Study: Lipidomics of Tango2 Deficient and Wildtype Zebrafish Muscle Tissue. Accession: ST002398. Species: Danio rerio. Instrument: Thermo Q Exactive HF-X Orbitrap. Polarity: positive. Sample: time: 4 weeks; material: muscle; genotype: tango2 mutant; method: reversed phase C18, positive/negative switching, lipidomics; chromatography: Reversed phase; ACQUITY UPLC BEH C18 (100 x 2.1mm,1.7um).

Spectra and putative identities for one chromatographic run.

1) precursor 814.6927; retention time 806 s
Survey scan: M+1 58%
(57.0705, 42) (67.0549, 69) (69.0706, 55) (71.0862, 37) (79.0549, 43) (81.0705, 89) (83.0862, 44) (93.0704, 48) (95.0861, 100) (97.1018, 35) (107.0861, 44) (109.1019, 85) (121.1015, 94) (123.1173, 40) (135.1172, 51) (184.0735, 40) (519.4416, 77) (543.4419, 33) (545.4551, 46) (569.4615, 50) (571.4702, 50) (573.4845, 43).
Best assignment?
Lipid: TG 48:5 (C51H88O6, [M+NH4]+).
Peak formulas, by exact mass: 57.0705 = C4H9+ | 67.0549 = C5H7+ | 69.0706 = C5H9+ | 71.0862 = C5H11+ | 79.0549 = C6H7+ | 81.0705 = C6H9+ | 83.0862 = C6H11+ | 93.0704 = C7H9+ | 95.0861 = C7H11+ | 97.1018 = C7H13+ | 107.0861 = C8H11+ | 109.1019 = C8H13+ | 121.1015 = C9H13+ | 123.1173 = C9H15+ | 135.1172 = C10H15+ | 519.4416 = C33H59O4+ | 543.4419 = C35H59O4+ | 569.4615 = C37H61O4+

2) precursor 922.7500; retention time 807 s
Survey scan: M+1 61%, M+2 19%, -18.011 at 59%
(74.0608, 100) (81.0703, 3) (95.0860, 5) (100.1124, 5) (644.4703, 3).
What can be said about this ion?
No annotation.

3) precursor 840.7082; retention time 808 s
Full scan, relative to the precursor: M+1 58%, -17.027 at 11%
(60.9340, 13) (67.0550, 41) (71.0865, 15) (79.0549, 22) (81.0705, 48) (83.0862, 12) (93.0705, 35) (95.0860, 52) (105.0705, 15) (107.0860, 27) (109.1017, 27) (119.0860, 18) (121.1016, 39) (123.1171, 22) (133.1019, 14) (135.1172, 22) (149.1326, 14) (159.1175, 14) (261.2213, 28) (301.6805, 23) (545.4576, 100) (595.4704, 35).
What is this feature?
Lipid: TG 50:6 (C53H90O6, [M+NH4]+).
Peak formulas, by exact mass: 67.0550 = C5H7+ | 71.0865 = C5H11+ | 79.0549 = C6H7+ | 81.0705 = C6H9+ | 83.0862 = C6H11+ | 93.0705 = C7H9+ | 95.0860 = C7H11+ | 105.0705 = C8H9+ | 107.0860 = C8H11+ | 109.1017 = C8H13+ | 119.0860 = C9H11+ | 121.1016 = C9H13+ | 123.1171 = C9H15+ | 133.1019 = C10H13+ | 135.1172 = C10H15+ | 149.1326 = C11H17+ | 159.1175 = C12H15+ | 261.2213 = C18H29O+ | 545.4576 = C35H61O4+

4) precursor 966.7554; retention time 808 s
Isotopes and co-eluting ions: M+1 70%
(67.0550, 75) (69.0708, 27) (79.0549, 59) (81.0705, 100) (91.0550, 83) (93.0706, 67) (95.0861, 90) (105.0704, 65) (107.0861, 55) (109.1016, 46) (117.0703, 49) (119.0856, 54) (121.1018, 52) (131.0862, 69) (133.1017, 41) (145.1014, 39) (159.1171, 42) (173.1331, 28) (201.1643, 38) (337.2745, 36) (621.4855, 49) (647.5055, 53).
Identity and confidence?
C63H100NO6+; most likely C63H96O6 as [M+NH4]+. No structure assigned.
Peak formulas, by exact mass: 67.0550 = C5H7+ | 69.0708 = C5H9+ | 79.0549 = C6H7+ | 81.0705 = C6H9+ | 91.0550 = C7H7+ | 93.0706 = C7H9+ | 95.0861 = C7H11+ | 105.0704 = C8H9+ | 107.0861 = C8H11+ | 109.1016 = C8H13+ | 117.0703 = C9H9+ | 119.0856 = C9H11+ | 121.1018 = C9H13+ | 131.0862 = C10H11+ | 133.1017 = C10H13+ | 145.1014 = C11H13+ | 159.1171 = C12H15+ | 173.1331 = C13H17+ | 201.1643 = C15H21+ | 337.2745 = C21H37O3+ | 647.5055 = C43H67O4+

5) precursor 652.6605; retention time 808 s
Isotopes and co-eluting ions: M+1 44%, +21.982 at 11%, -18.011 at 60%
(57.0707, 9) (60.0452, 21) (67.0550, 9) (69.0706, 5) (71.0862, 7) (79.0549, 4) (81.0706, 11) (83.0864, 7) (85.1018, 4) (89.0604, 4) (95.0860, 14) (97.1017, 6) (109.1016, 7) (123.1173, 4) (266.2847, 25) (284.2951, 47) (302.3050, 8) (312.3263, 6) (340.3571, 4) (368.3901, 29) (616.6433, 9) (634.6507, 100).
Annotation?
[M+H]+ of C42H85NO3. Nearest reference: Cer 42:0;O2; the fit is partial. Sum composition; the individual chains are not resolved.
Peak formulas, by exact mass: 95.0860 = C7H11+ | 97.1017 = C7H13+ | 109.1016 = C8H13+ | 123.1173 = C9H15+ | 266.2847 = C18H36N+ | 284.2951 = C18H38NO+ | 368.3901 = C24H50NO+ | 616.6433 = C42H82NO+ | 634.6507 = C42H84NO2+

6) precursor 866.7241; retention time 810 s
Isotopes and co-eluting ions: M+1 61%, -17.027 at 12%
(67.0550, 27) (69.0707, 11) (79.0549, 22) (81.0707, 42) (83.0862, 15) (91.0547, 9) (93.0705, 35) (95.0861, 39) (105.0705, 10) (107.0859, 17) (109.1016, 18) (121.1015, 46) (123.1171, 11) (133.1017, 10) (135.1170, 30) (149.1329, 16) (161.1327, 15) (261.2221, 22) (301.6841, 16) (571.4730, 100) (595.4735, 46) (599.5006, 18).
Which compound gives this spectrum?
[M+NH4]+ of TG 52:7, C55H92O6 (rule-based lipid annotation).
Peak formulas, by exact mass: 67.0550 = C5H7+ | 69.0707 = C5H9+ | 79.0549 = C6H7+ | 81.0707 = C6H9+ | 83.0862 = C6H11+ | 91.0547 = C7H7+ | 93.0705 = C7H9+ | 95.0861 = C7H11+ | 105.0705 = C8H9+ | 107.0859 = C8H11+ | 109.1016 = C8H13+ | 121.1015 = C9H13+ | 123.1171 = C9H15+ | 133.1017 = C10H13+ | 135.1170 = C10H15+ | 149.1329 = C11H17+ | 161.1327 = C12H17+ | 261.2221 = C18H29O+ | 571.4730 = C37H63O4+ | 595.4735 = C39H63O4+

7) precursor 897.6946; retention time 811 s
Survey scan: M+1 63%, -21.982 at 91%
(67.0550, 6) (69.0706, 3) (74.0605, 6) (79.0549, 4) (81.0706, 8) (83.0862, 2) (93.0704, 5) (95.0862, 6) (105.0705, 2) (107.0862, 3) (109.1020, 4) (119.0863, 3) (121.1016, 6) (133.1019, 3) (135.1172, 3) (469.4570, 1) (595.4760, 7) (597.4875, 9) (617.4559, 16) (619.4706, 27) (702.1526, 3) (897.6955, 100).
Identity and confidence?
C57H94NaO6+; most likely C57H94O6 as [M+Na]+. No structure assigned. Likely class: Glycerolipids.
Peak formulas, by exact mass: 67.0550 = C5H7+ | 69.0706 = C5H9+ | 79.0549 = C6H7+ | 81.0706 = C6H9+ | 83.0862 = C6H11+ | 93.0704 = C7H9+ | 95.0862 = C7H11+ | 105.0705 = C8H9+ | 107.0862 = C8H11+ | 109.1020 = C8H13+ | 119.0863 = C9H11+ | 121.1016 = C9H13+ | 133.1019 = C10H13+ | 135.1172 = C10H15+ | 595.4760 = C39H63O4+ | 619.4706 = C39H64NaO4+ | 897.6955 = C57H94NaO6+ precursor

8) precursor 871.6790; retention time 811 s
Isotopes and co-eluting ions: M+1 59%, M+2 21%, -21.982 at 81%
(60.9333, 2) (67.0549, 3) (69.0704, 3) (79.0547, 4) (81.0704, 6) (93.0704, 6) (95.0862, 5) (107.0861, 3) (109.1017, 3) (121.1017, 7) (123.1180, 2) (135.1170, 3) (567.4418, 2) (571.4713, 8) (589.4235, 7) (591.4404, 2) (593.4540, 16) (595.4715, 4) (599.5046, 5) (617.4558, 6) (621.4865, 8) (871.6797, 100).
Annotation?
Ion formula probably C55H92NaO6+.
Peak formulas, by exact mass: 67.0549 = C5H7+ | 69.0704 = C5H9+ | 79.0547 = C6H7+ | 81.0704 = C6H9+ | 93.0704 = C7H9+ | 95.0862 = C7H11+ | 107.0861 = C8H11+ | 109.1017 = C8H13+ | 121.1017 = C9H13+ | 123.1180 = C9H15+ | 135.1170 = C10H15+ | 571.4713 = C35H64NaO4+ | 589.4235 = C37H58NaO4+ | 593.4540 = C37H62NaO4+ | 621.4865 = C39H66NaO4+ | 871.6797 = C55H92NaO6+ precursor

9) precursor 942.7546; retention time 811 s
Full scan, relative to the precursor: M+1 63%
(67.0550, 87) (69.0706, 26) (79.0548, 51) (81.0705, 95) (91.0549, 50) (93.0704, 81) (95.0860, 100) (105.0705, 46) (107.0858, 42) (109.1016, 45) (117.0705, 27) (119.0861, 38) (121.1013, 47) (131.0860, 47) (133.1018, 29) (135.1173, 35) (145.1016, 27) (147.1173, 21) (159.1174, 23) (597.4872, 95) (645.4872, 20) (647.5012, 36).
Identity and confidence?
triacylglycerol; TG 58:11; C61H96O6; [M+NH4]+.
Peak formulas, by exact mass: 67.0550 = C5H7+ | 69.0706 = C5H9+ | 79.0548 = C6H7+ | 81.0705 = C6H9+ | 91.0549 = C7H7+ | 93.0704 = C7H9+ | 95.0860 = C7H11+ | 105.0705 = C8H9+ | 107.0858 = C8H11+ | 109.1016 = C8H13+ | 117.0705 = C9H9+ | 119.0861 = C9H11+ | 121.1013 = C9H13+ | 131.0860 = C10H11+ | 133.1018 = C10H13+ | 135.1173 = C10H15+ | 145.1016 = C11H13+ | 147.1173 = C11H15+ | 159.1174 = C12H15+ | 597.4872 = C39H65O4+ | 645.4872 = C43H65O4+

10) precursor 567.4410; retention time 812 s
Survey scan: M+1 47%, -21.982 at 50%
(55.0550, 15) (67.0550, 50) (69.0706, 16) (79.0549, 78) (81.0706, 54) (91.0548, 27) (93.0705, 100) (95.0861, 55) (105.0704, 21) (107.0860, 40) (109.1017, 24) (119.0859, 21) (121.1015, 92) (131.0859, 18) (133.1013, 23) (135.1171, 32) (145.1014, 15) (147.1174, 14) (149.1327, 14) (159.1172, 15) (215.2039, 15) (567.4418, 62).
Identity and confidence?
Composition C37H59O4+; not identified further.
Peak formulas, by exact mass: 55.0550 = C4H7+ | 67.0550 = C5H7+ | 69.0706 = C5H9+ | 79.0549 = C6H7+ | 81.0706 = C6H9+ | 91.0548 = C7H7+ | 93.0705 = C7H9+ | 95.0861 = C7H11+ | 105.0704 = C8H9+ | 107.0860 = C8H11+ | 109.1017 = C8H13+ | 119.0859 = C9H11+ | 121.1015 = C9H13+ | 131.0859 = C10H11+ | 133.1013 = C10H13+ | 135.1171 = C10H15+ | 145.1014 = C11H13+ | 147.1174 = C11H15+ | 149.1327 = C11H17+ | 159.1172 = C12H15+ | 567.4418 = C37H59O4+ precursor

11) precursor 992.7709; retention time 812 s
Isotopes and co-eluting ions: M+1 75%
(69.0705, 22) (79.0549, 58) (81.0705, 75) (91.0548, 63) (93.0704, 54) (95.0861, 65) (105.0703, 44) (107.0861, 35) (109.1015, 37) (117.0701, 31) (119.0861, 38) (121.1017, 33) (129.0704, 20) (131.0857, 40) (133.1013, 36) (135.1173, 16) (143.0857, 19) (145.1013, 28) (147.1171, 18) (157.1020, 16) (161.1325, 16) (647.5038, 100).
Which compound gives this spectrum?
triacylglycerol; TG 62:14; C65H98O6; [M+NH4]+.
Peak formulas, by exact mass: 69.0705 = C5H9+ | 79.0549 = C6H7+ | 81.0705 = C6H9+ | 91.0548 = C7H7+ | 93.0704 = C7H9+ | 95.0861 = C7H11+ | 105.0703 = C8H9+ | 107.0861 = C8H11+ | 109.1015 = C8H13+ | 117.0701 = C9H9+ | 119.0861 = C9H11+ | 121.1017 = C9H13+ | 129.0704 = C10H9+ | 131.0857 = C10H11+ | 133.1013 = C10H13+ | 135.1173 = C10H15+ | 143.0857 = C11H11+ | 145.1013 = C11H13+ | 147.1171 = C11H15+ | 157.1020 = C12H13+ | 161.1325 = C12H17+ | 647.5038 = C43H67O4+

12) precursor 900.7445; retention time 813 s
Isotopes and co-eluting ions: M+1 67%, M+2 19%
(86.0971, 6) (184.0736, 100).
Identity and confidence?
C52H103NO8P+; most likely C52H102NO8P as [M+H]+. No structure assigned. Likely class: Glycerophospholipids.
Peak formulas, by exact mass: 86.0971 = C5H12N+ | 184.0736 = C5H15NO4P+

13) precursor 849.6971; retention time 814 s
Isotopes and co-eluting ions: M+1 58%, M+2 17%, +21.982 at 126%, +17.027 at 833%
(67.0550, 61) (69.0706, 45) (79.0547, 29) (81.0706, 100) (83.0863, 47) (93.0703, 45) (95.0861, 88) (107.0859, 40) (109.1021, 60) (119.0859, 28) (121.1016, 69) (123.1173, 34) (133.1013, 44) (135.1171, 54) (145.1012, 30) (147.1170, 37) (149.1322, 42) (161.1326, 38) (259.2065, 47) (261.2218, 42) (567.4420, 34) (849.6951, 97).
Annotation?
C55H93O6+; most likely C55H92O6 as [M+H]+. No structure assigned. Likely class: Glycerolipids.
Peak formulas, by exact mass: 67.0550 = C5H7+ | 69.0706 = C5H9+ | 79.0547 = C6H7+ | 81.0706 = C6H9+ | 83.0863 = C6H11+ | 93.0703 = C7H9+ | 95.0861 = C7H11+ | 107.0859 = C8H11+ | 109.1021 = C8H13+ | 119.0859 = C9H11+ | 121.1016 = C9H13+ | 123.1173 = C9H15+ | 133.1013 = C10H13+ | 135.1171 = C10H15+ | 145.1012 = C11H13+ | 147.1170 = C11H15+ | 149.1322 = C11H17+ | 161.1326 = C12H17+ | 259.2065 = C18H27O+ | 261.2218 = C18H29O+ | 567.4420 = C37H59O4+ | 849.6951 = C55H93O6+ precursor

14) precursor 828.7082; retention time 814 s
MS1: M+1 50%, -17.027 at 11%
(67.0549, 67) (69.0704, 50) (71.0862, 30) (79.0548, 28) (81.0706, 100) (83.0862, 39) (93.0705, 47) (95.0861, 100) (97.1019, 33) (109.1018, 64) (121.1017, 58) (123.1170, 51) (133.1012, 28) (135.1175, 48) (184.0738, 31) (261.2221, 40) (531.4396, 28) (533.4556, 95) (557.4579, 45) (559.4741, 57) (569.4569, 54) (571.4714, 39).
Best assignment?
[M+NH4]+ of TG 49:5, C52H90O6 (rule-based lipid annotation).
Peak formulas, by exact mass: 67.0549 = C5H7+ | 69.0704 = C5H9+ | 71.0862 = C5H11+ | 79.0548 = C6H7+ | 81.0706 = C6H9+ | 83.0862 = C6H11+ | 93.0705 = C7H9+ | 95.0861 = C7H11+ | 97.1019 = C7H13+ | 109.1018 = C8H13+ | 121.1017 = C9H13+ | 123.1170 = C9H15+ | 133.1012 = C10H13+ | 135.1175 = C10H15+ | 261.2221 = C18H29O+ | 557.4579 = C36H61O4+ | 559.4741 = C36H63O4+ | 569.4569 = C37H61O4+

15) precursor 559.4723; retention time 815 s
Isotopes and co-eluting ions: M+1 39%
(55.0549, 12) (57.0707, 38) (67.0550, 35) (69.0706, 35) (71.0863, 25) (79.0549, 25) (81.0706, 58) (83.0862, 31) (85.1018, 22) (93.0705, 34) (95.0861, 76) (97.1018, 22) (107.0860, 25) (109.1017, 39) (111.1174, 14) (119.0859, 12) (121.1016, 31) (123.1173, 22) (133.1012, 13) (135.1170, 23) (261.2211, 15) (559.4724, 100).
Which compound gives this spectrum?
Ion formula probably C36H63O4+.
Peak formulas, by exact mass: 55.0549 = C4H7+ | 57.0707 = C4H9+ | 67.0550 = C5H7+ | 69.0706 = C5H9+ | 71.0863 = C5H11+ | 79.0549 = C6H7+ | 81.0706 = C6H9+ | 83.0862 = C6H11+ | 85.1018 = C6H13+ | 93.0705 = C7H9+ | 95.0861 = C7H11+ | 97.1018 = C7H13+ | 107.0860 = C8H11+ | 109.1017 = C8H13+ | 111.1174 = C8H15+ | 119.0859 = C9H11+ | 121.1016 = C9H13+ | 123.1173 = C9H15+ | 133.1012 = C10H13+ | 135.1170 = C10H15+ | 261.2211 = C18H29O+ | 559.4724 = C36H63O4+ precursor

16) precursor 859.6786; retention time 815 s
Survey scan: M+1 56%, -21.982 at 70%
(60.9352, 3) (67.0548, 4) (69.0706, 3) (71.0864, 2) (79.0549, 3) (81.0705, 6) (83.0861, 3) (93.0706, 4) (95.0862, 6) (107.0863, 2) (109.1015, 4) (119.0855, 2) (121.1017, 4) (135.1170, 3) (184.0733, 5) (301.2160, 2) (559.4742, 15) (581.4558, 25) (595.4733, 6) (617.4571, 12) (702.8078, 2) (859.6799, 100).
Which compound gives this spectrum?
Ion formula probably C54H92NaO6+.
Peak formulas, by exact mass: 67.0548 = C5H7+ | 69.0706 = C5H9+ | 71.0864 = C5H11+ | 79.0549 = C6H7+ | 81.0705 = C6H9+ | 83.0861 = C6H11+ | 93.0706 = C7H9+ | 95.0862 = C7H11+ | 107.0863 = C8H11+ | 109.1015 = C8H13+ | 119.0855 = C9H11+ | 121.1017 = C9H13+ | 135.1170 = C10H15+ | 184.0733 = C9H12O4+• | 617.4571 = C39H62NaO4+ | 859.6799 = C54H92NaO6+ precursor

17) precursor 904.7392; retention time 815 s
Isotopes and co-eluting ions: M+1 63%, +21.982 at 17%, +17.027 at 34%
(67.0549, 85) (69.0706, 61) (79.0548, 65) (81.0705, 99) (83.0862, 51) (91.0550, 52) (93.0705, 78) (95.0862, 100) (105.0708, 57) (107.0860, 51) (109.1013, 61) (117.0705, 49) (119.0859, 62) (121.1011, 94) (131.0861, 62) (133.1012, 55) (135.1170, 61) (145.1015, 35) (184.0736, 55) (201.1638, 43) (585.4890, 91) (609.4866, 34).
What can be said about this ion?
The ion is best explained as C58H98NO6+.
Peak formulas, by exact mass: 67.0549 = C5H7+ | 69.0706 = C5H9+ | 79.0548 = C6H7+ | 81.0705 = C6H9+ | 83.0862 = C6H11+ | 91.0550 = C7H7+ | 93.0705 = C7H9+ | 95.0862 = C7H11+ | 105.0708 = C8H9+ | 107.0860 = C8H11+ | 109.1013 = C8H13+ | 117.0705 = C9H9+ | 119.0859 = C9H11+ | 121.1011 = C9H13+ | 131.0861 = C10H11+ | 133.1012 = C10H13+ | 135.1170 = C10H15+ | 145.1015 = C11H13+ | 184.0736 = C9H12O4+• | 201.1638 = C15H21+ | 585.4890 = C38H65O4+

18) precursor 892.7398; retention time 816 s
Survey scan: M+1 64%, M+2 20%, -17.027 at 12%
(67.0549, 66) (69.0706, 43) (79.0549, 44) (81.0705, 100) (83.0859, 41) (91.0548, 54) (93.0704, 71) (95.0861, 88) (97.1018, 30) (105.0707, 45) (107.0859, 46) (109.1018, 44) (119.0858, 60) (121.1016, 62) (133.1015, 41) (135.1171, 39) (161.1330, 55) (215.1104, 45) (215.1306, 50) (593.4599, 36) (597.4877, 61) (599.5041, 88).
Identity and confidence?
Composition C57H98NO6+; not identified further. Likely class: Glycerolipids.
Peak formulas, by exact mass: 67.0549 = C5H7+ | 69.0706 = C5H9+ | 79.0549 = C6H7+ | 81.0705 = C6H9+ | 83.0859 = C6H11+ | 91.0548 = C7H7+ | 93.0704 = C7H9+ | 95.0861 = C7H11+ | 97.1018 = C7H13+ | 105.0707 = C8H9+ | 107.0859 = C8H11+ | 109.1018 = C8H13+ | 119.0858 = C9H11+ | 121.1016 = C9H13+ | 133.1015 = C10H13+ | 135.1171 = C10H15+ | 161.1330 = C12H17+ | 215.1306 = C14H17NO+• | 593.4599 = C39H61O4+ | 597.4877 = C39H65O4+ | 599.5041 = C39H67O4+

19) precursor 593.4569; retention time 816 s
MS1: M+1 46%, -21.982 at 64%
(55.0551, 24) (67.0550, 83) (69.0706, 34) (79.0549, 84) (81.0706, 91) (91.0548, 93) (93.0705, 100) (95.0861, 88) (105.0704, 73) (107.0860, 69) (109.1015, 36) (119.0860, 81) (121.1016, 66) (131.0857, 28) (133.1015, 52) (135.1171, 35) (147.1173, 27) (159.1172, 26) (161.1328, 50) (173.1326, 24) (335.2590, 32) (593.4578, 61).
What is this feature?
Composition C39H61O4+; not identified further.
Peak formulas, by exact mass: 55.0551 = C4H7+ | 67.0550 = C5H7+ | 69.0706 = C5H9+ | 79.0549 = C6H7+ | 81.0706 = C6H9+ | 91.0548 = C7H7+ | 93.0705 = C7H9+ | 95.0861 = C7H11+ | 105.0704 = C8H9+ | 107.0860 = C8H11+ | 109.1015 = C8H13+ | 119.0860 = C9H11+ | 121.1016 = C9H13+ | 131.0857 = C10H11+ | 133.1015 = C10H13+ | 135.1171 = C10H15+ | 147.1173 = C11H15+ | 159.1172 = C12H15+ | 161.1328 = C12H17+ | 173.1326 = C13H17+ | 335.2590 = C21H35O3+ | 593.4578 = C39H61O4+ precursor

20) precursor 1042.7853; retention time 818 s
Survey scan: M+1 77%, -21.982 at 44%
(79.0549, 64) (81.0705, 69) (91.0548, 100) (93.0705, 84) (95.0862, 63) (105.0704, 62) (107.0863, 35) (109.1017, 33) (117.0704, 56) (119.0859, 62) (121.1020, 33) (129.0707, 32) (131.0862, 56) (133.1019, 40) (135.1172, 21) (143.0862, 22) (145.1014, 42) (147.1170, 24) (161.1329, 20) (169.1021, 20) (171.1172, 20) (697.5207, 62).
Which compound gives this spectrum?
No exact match. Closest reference: TG 60:13 ([M+NH4]+ 966.7545), shifted by +76.0313 (+C6H4). 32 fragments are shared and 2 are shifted. So [M+NH4]+ of C69H100O6. Treat the relationship as a lead only.
Peak formulas, by exact mass: 91.0548 = C7H7+ | 93.0705 = C7H9+ | 95.0862 = C7H11+ | 105.0704 = C8H9+ | 107.0863 = C8H11+ | 109.1017 = C8H13+ | 117.0704 = C9H9+ | 119.0859 = C9H11+ | 121.1020 = C9H13+ | 129.0707 = C10H9+ | 131.0862 = C10H11+ | 133.1019 = C10H13+ | 135.1172 = C10H15+ | 143.0862 = C11H11+ | 145.1014 = C11H13+ | 147.1170 = C11H15+ | 161.1329 = C12H17+ | 169.1021 = C13H13+ | 171.1172 = C13H15+ | 697.5207 = C47H69O4+

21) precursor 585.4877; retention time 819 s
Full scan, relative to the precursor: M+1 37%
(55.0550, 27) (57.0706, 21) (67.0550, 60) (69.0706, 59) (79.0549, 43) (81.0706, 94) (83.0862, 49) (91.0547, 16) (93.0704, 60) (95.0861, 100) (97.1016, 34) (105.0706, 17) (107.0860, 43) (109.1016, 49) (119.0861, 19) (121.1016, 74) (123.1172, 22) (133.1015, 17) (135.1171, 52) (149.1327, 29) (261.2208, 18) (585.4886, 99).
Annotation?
C38H65O4+; most likely C38H66O5 as [M+H-H2O]+. No structure assigned.
Peak formulas, by exact mass: 55.0550 = C4H7+ | 57.0706 = C4H9+ | 67.0550 = C5H7+ | 69.0706 = C5H9+ | 79.0549 = C6H7+ | 81.0706 = C6H9+ | 83.0862 = C6H11+ | 91.0547 = C7H7+ | 93.0704 = C7H9+ | 95.0861 = C7H11+ | 97.1016 = C7H13+ | 105.0706 = C8H9+ | 107.0860 = C8H11+ | 109.1016 = C8H13+ | 119.0861 = C9H11+ | 121.1016 = C9H13+ | 123.1172 = C9H15+ | 133.1015 = C10H13+ | 135.1171 = C10H15+ | 149.1327 = C11H17+ | 585.4886 = C38H65O4+ precursor

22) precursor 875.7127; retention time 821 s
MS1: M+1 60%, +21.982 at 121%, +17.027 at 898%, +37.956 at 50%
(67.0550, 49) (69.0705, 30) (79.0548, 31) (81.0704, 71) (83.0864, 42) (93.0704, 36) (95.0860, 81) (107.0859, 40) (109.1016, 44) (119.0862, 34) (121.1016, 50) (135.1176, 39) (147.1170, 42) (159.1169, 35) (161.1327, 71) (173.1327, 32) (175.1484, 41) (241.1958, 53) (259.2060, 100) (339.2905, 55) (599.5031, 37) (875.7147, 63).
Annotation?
C57H95O6+; most likely C57H94O6 as [M+H]+. No structure assigned. Likely class: Glycerolipids.
Peak formulas, by exact mass: 67.0550 = C5H7+ | 69.0705 = C5H9+ | 79.0548 = C6H7+ | 81.0704 = C6H9+ | 83.0864 = C6H11+ | 93.0704 = C7H9+ | 95.0860 = C7H11+ | 107.0859 = C8H11+ | 109.1016 = C8H13+ | 119.0862 = C9H11+ | 121.1016 = C9H13+ | 135.1176 = C10H15+ | 147.1170 = C11H15+ | 159.1169 = C12H15+ | 161.1327 = C12H17+ | 173.1327 = C13H17+ | 175.1484 = C13H19+ | 241.1958 = C18H25+ | 259.2060 = C18H27O+ | 339.2905 = C21H39O3+ | 599.5031 = C39H67O4+ | 875.7147 = C57H95O6+ precursor

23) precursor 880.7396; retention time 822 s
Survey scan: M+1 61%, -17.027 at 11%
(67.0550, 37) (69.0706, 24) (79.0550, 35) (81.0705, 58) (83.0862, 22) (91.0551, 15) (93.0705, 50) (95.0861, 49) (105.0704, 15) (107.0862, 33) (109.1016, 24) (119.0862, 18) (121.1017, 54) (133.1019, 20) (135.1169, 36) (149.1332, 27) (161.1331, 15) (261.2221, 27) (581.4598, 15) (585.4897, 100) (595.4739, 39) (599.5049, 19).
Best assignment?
triacylglycerol; TG 53:7; C56H94O6; [M+NH4]+.
Peak formulas, by exact mass: 67.0550 = C5H7+ | 69.0706 = C5H9+ | 79.0550 = C6H7+ | 81.0705 = C6H9+ | 83.0862 = C6H11+ | 91.0551 = C7H7+ | 93.0705 = C7H9+ | 95.0861 = C7H11+ | 105.0704 = C8H9+ | 107.0862 = C8H11+ | 109.1016 = C8H13+ | 119.0862 = C9H11+ | 121.1017 = C9H13+ | 133.1019 = C10H13+ | 135.1169 = C10H15+ | 149.1332 = C11H17+ | 161.1331 = C12H17+ | 261.2221 = C18H29O+ | 581.4598 = C38H61O4+ | 585.4897 = C38H65O4+ | 595.4739 = C39H63O4+ | 599.5049 = C39H67O4+

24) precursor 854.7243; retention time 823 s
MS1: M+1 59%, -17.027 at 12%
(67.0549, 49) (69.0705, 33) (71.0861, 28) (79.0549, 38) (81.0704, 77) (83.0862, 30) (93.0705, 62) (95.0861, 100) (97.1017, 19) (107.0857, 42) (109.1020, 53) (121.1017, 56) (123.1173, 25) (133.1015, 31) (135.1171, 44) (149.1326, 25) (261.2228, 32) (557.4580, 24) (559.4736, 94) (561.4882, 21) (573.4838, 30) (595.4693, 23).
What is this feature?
Lipid: TG 51:6 (C54H92O6, [M+NH4]+).
Peak formulas, by exact mass: 67.0549 = C5H7+ | 69.0705 = C5H9+ | 71.0861 = C5H11+ | 79.0549 = C6H7+ | 81.0704 = C6H9+ | 83.0862 = C6H11+ | 93.0705 = C7H9+ | 95.0861 = C7H11+ | 97.1017 = C7H13+ | 107.0857 = C8H11+ | 109.1020 = C8H13+ | 121.1017 = C9H13+ | 123.1173 = C9H15+ | 133.1015 = C10H13+ | 135.1171 = C10H15+ | 149.1326 = C11H17+ | 261.2228 = C18H29O+ | 557.4580 = C36H61O4+ | 559.4736 = C36H63O4+ | 561.4882 = C36H65O4+

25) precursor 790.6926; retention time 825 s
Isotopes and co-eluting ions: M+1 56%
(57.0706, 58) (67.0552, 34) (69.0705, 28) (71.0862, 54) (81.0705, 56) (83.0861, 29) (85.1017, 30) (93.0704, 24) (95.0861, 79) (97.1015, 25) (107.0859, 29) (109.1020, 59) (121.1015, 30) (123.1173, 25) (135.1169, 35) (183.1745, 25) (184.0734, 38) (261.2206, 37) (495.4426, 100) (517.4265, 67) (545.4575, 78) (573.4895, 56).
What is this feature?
[M+NH4]+ of TG 46:3, C49H88O6 (rule-based lipid annotation).
Peak formulas, by exact mass: 57.0706 = C4H9+ | 67.0552 = C5H7+ | 69.0705 = C5H9+ | 71.0862 = C5H11+ | 81.0705 = C6H9+ | 83.0861 = C6H11+ | 85.1017 = C6H13+ | 93.0704 = C7H9+ | 95.0861 = C7H11+ | 97.1015 = C7H13+ | 107.0859 = C8H11+ | 109.1020 = C8H13+ | 121.1015 = C9H13+ | 123.1173 = C9H15+ | 135.1169 = C10H15+ | 183.1745 = C12H23O+ | 495.4426 = C31H59O4+ | 517.4265 = C33H57O4+ | 545.4575 = C35H61O4+ | 573.4895 = C37H65O4+
